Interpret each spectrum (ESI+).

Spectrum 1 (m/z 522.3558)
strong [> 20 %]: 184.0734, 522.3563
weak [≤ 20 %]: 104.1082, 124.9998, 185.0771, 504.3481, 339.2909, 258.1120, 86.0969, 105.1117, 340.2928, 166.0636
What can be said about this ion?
lysophosphatidylcholine; LPC 18:1; C26H52NO7P; [M+H]+. Retention 7.2 min.
Fragment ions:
- 124.9998 C2H6O4P+
- 184.0734 C5H15NO4P+
- 522.3563 precursor

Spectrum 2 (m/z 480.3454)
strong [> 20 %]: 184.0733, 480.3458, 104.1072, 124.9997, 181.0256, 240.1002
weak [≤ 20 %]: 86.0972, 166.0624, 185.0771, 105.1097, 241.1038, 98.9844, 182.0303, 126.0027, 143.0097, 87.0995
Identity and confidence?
The ion is C24H51NO6P+. Class: Glycerophospholipids. Retention 7.2 min.
Fragment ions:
- 86.0972 C5H12N+
- 104.1072 C5H14NO+
- 124.9997 C2H6O4P+
- 166.0624 C5H13NO3P+
- 181.0256 C5H10O5P+
- 184.0733 C5H15NO4P+
- 240.1002 C8H19NO5P+
- 480.3458 precursor

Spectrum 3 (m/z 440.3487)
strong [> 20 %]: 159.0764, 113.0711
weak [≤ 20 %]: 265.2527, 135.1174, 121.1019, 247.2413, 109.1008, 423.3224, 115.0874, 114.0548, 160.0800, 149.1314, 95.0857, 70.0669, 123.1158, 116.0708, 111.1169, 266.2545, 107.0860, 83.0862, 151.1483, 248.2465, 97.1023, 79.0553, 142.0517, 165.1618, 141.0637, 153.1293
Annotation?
C24H45N3O4, seen as [M+H]+: FA 18:1 amide of citrulline. (N-acyl amide). Retention 7.5 min.
Fragment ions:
- 79.0553 C6H7+
- 83.0862 C6H11+
- 95.0857 C7H11+
- 97.1023 C7H13+
- 107.0860 C8H11+
- 109.1008 C8H13+
- 111.1169 C8H15+
- 113.0711 C5H9N2O+
- 114.0548 C5H8NO2+
- 115.0874 C5H11N2O+
- 116.0708 C5H10NO2+
- 121.1019 C9H13+
- 135.1174 C10H15+
- 151.1483 C11H19+
- 159.0764 C6H11N2O3+
- 247.2413 C18H31+ (C6H15N3O4 lost)
- 265.2527 C18H33O+ (C6H13N3O3 lost)
- 423.3224 C24H43N2O4+ (NH3 lost)

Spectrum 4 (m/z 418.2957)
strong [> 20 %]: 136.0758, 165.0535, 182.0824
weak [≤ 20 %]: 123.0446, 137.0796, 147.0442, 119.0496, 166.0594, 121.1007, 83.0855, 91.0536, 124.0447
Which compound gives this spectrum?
Ion C25H40NO4+, likely [M+H]+ of C25H39NO4; structure open. Class: Carboxylic acids and derivatives. Retention 7.6 min.
Fragment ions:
- 119.0496 C8H7O+
- 123.0446 C7H7O2+
- 136.0758 C8H10NO+
- 147.0442 C9H7O2+
- 182.0824 C9H12NO3+

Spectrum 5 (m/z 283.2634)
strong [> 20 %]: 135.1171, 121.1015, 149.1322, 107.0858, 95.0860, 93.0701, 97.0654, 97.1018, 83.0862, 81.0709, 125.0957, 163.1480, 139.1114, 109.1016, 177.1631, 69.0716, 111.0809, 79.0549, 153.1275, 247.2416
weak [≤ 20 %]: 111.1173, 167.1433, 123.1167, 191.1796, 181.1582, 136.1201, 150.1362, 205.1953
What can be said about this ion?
The ion is C18H35O2+. Class: Fatty Acyls. Retention 7.6 min.
Fragment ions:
- 79.0549 C6H7+
- 81.0709 C6H9+
- 83.0862 C6H11+
- 93.0701 C7H9+ (C11H26O2 lost)
- 95.0860 C7H11+ (C11H24O2 lost)
- 97.0654 C6H9O+ (C12H26O lost)
- 97.1018 C7H13+ (C11H22O2 lost)
- 107.0858 C8H11+ (C10H24O2 lost)
- 109.1016 C8H13+ (C10H22O2 lost)
- 111.0809 C7H11O+ (C11H24O lost)
- 111.1173 C8H15+ (C10H20O2 lost)
- 121.1015 C9H13+ (C9H22O2 lost)
- 123.1167 C9H15+ (C9H20O2 lost)
- 125.0957 C8H13O+ (C10H22O lost)
- 135.1171 C10H15+ (C8H20O2 lost)
- 139.1114 C9H15O+ (C9H20O lost)
- 149.1322 C11H17+ (C7H18O2 lost)
- 153.1275 C10H17O+ (C8H18O lost)
- 167.1433 C11H19O+ (C7H16O lost)
- 181.1582 C12H21O+ (C6H14O lost)
- 205.1953 C15H25+ (C3H10O2 lost)
- 247.2416 C18H31+ (2 H2O lost)

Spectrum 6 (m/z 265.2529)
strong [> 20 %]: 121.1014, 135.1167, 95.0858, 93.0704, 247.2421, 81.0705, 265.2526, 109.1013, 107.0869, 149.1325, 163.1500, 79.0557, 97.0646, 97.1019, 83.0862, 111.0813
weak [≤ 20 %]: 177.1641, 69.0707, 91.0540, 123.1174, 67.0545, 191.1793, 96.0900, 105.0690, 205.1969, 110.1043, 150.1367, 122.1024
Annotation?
The ion is C18H33O+. Retention 7.7 min.
Fragment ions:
- 67.0545 C5H7+ (C13H26O lost)
- 69.0707 C5H9+ (C13H24O lost)
- 81.0705 C6H9+ (C12H24O lost)
- 83.0862 C6H11+ (C12H22O lost)
- 91.0540 C7H7+ (C11H26O lost)
- 93.0704 C7H9+ (C11H24O lost)
- 95.0858 C7H11+ (C11H22O lost)
- 97.0646 C6H9O+ (C12H24 lost)
- 97.1019 C7H13+ (C11H20O lost)
- 109.1013 C8H13+ (C10H20O lost)
- 111.0813 C7H11O+ (C11H22 lost)
- 121.1014 C9H13+ (C9H20O lost)
- 123.1174 C9H15+ (C9H18O lost)
- 135.1167 C10H15+ (C8H18O lost)
- 149.1325 C11H17+ (C7H16O lost)
- 177.1641 C13H21+ (C5H12O lost)
- 191.1793 C14H23+ (C4H10O lost)
- 247.2421 C18H31+ (H2O lost)
- 265.2526 precursor

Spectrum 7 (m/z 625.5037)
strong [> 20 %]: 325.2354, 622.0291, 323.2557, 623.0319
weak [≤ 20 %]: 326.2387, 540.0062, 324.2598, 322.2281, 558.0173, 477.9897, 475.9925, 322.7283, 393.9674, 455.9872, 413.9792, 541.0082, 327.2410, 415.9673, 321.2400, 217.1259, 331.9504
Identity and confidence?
No confident match or formula. Retention 7.7 min.

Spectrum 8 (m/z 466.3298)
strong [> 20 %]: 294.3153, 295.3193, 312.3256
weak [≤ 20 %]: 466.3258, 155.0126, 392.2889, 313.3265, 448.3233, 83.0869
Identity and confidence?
Ion C23H49NO6P+, likely [M+H]+ of C23H48NO6P; structure open. Class: Glycerophospholipids. Retention 7.8 min.
Possible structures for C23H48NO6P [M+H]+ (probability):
- CCCCCCCCC=CCCCCCCCCNCCOP(=O)(O)OCC(O)CO (in silico), p=9%
- none of these, p=91%
Fragment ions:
- 294.3153 C20H40N+ (C3H9O6P lost)
- 312.3256 C20H42NO+ (C3H7O5P lost)
- 466.3258 precursor

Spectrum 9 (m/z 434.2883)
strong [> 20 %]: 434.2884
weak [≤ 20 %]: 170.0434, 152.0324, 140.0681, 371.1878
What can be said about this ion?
The ion is C23H41NNaO5+. Class: Carboxylic acids and derivatives. Retention 7.8 min.
Fragment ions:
- 140.0681 C5H11NNaO2+
- 152.0324 C5H7NNaO3+
- 170.0434 C5H9NNaO4+
- 434.2884 precursor

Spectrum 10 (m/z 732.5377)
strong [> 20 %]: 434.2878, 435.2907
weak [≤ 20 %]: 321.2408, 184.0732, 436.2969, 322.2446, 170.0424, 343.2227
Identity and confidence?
Unassigned. Retention 7.8 min.

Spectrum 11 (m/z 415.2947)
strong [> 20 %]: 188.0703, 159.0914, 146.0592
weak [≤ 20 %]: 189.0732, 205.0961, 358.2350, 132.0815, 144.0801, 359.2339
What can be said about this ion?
[M+H]+ of Trp-C14:0 (C25H38N2O3); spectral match. CCCCCCCCCCCCCC(=O)NC(Cc1c[nH]c2ccccc12)C(=O)O Chain, branch and double-bond positions are not determined. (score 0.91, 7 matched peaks). Retention 8.0 min.
Fragment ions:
- 132.0815 C9H10N+
- 144.0801 C10H10N+
- 159.0914 C10H11N2+
- 188.0703 C11H10NO2+

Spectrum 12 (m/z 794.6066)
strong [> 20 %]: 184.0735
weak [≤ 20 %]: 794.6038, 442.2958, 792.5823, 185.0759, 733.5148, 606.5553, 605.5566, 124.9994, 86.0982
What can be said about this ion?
Level 3: PC O-38:5 | C46H84NO7P | [M+H]+. Retention 8.0 min.
Fragment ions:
- 184.0735 C5H15NO4P+
- 794.6038 precursor

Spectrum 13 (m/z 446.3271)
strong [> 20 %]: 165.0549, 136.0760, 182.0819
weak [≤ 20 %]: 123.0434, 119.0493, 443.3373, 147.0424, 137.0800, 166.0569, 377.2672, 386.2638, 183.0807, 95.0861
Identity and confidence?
The ion is C27H44NO4+. Class: Carboxylic acids and derivatives. Retention 8.2 min.
Fragment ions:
- 95.0861 C7H11+
- 119.0493 C8H7O+
- 123.0434 C7H7O2+
- 136.0760 C8H10NO+
- 165.0549 C9H9O3+
- 182.0819 C9H12NO3+
- 183.0807 C13H11O+

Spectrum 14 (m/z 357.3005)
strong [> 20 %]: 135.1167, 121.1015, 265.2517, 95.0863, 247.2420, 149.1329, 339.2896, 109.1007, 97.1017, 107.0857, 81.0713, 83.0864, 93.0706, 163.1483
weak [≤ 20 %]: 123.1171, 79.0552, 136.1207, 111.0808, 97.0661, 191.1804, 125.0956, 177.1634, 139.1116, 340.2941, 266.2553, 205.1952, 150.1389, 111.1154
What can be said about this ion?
Lipid MG 18:1 (C21H40O4, [M+H]+), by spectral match. (monoacylglycerol). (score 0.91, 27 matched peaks). Retention 8.6 min.
Fragment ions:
- 83.0864 C6H11+
- 93.0706 C7H9+
- 95.0863 C7H11+
- 97.1017 C7H13+
- 107.0857 C8H11+
- 109.1007 C8H13+
- 111.0808 C7H11O+
- 121.1015 C9H13+
- 123.1171 C9H15+
- 125.0956 C8H13O+
- 135.1167 C10H15+
- 139.1116 C9H15O+
- 149.1329 C11H17+
- 163.1483 C12H19+ (C9H22O4 lost)
- 177.1634 C13H21+ (C8H20O4 lost)
- 191.1804 C14H23+ (C7H18O4 lost)
- 247.2420 C18H31+ (C3H10O4 lost)
- 339.2896 C21H39O3+ (H2O lost)

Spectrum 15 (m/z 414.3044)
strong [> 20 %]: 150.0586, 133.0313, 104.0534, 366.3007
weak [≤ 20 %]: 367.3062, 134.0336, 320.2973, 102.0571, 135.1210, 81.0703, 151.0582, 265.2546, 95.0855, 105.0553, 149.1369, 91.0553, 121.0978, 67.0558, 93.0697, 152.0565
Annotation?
[M+H]+ of FA 18:1 amide of methionine, C23H43NO3S; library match, given at the level the spectrum supports. Compound class: N-acyl amide. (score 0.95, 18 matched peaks). Retention 8.7 min.
Fragment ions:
- 81.0703 C6H9+
- 93.0697 C7H9+
- 95.0855 C7H11+
- 104.0534 C4H10NS+
- 133.0313 C5H9O2S+
- 150.0586 C5H12NO2S+
- 151.0582 C9H11S+
- 366.3007 C22H40NO3+ (CH4S lost)

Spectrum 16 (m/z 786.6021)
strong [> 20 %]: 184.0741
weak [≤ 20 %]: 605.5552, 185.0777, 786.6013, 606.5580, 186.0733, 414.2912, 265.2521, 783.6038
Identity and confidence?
Level 3: PC 36:2 | C44H84NO8P | [M+H]+. Retention 8.8 min.
Fragment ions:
- 184.0741 C5H15NO4P+
- 605.5552 C42H71NO+•
- 786.6013 precursor

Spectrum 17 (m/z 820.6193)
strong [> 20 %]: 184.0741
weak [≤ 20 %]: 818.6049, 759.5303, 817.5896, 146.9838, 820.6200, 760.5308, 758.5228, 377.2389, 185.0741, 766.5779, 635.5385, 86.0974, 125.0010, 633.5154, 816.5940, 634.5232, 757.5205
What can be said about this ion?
No confident match or formula. Retention 9.0 min.

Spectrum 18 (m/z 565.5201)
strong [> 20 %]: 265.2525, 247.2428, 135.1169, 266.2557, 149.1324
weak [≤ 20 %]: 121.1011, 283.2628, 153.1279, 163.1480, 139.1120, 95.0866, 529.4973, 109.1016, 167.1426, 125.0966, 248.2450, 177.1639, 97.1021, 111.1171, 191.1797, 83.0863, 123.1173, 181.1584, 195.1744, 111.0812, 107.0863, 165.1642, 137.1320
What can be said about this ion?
The ion is C36H69O4+. Class: Fatty Acyls. Retention 9.0 min.
Fragment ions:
- 83.0863 C6H11+
- 95.0866 C7H11+
- 97.1021 C7H13+
- 107.0863 C8H11+
- 109.1016 C8H13+
- 111.0812 C7H11O+
- 111.1171 C8H15+
- 121.1011 C9H13+
- 123.1173 C9H15+
- 125.0966 C8H13O+
- 135.1169 C10H15+
- 137.1320 C10H17+
- 139.1120 C9H15O+
- 149.1324 C11H17+
- 153.1279 C10H17O+
- 163.1480 C12H19+
- 165.1642 C12H21+
- 167.1426 C11H19O+
- 177.1639 C13H21+
- 181.1584 C12H21O+
- 191.1797 C14H23+
- 195.1744 C13H23O+
- 247.2428 C18H31+
- 265.2525 C18H33O+
- 283.2628 C18H35O2+
- 529.4973 C36H65O2+ (2 H2O lost)

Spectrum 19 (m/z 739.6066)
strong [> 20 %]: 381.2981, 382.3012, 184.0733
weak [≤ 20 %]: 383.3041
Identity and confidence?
The ion is C42H84NaO8+. Retention 9.1 min.
Fragment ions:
- 184.0733 C9H12O4+•
- 381.2981 C21H42NaO4+

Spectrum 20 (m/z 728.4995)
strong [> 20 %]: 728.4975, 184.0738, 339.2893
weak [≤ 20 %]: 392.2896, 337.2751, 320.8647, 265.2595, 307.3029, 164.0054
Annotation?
No annotation. Retention 9.7 min.

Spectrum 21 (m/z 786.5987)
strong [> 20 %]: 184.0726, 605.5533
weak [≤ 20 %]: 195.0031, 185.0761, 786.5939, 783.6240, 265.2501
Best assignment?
Level 3: PC 36:2 | C44H84NO8P | [M+H]+. Retention 9.8 min.
Fragment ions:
- 184.0726 C5H15NO4P+
- 786.5939 precursor

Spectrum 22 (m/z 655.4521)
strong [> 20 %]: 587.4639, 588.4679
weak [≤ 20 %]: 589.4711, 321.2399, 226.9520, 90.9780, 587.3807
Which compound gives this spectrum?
No annotation. Retention 11.4 min.

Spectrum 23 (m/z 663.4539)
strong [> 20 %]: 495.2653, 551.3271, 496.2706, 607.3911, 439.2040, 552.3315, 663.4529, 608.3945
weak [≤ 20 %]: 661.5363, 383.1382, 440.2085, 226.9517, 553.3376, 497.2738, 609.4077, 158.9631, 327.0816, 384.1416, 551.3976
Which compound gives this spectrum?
Putatively Tris(2,4-di-tert-butylphenyl)phosphate (C42H63O4P, [M+H]+): CC(C)(C)c1ccc(OP(=O)(Oc2ccc(C(C)(C)C)cc2C(C)(C)C)Oc2ccc(C(C)(C)C)cc2C(C)(C)C)c(C(C)(C)C)c1. Belongs to Organic acids and derivatives / Organic phosphoric acids and derivatives. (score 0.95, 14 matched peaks). Retention 11.7 min.
Fragment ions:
- 439.2040 C26H32O4P+
- 495.2653 C30H40O4P+ (C12H24 lost)
- 551.3271 C34H48O4P+ (C8H16 lost)
- 607.3911 C38H56O4P+ (C4H8 lost)
- 663.4529 precursor

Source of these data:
Source given for the study: food metagenome
Instrument: maXis
Extract: ethanol
Material: beef
Method: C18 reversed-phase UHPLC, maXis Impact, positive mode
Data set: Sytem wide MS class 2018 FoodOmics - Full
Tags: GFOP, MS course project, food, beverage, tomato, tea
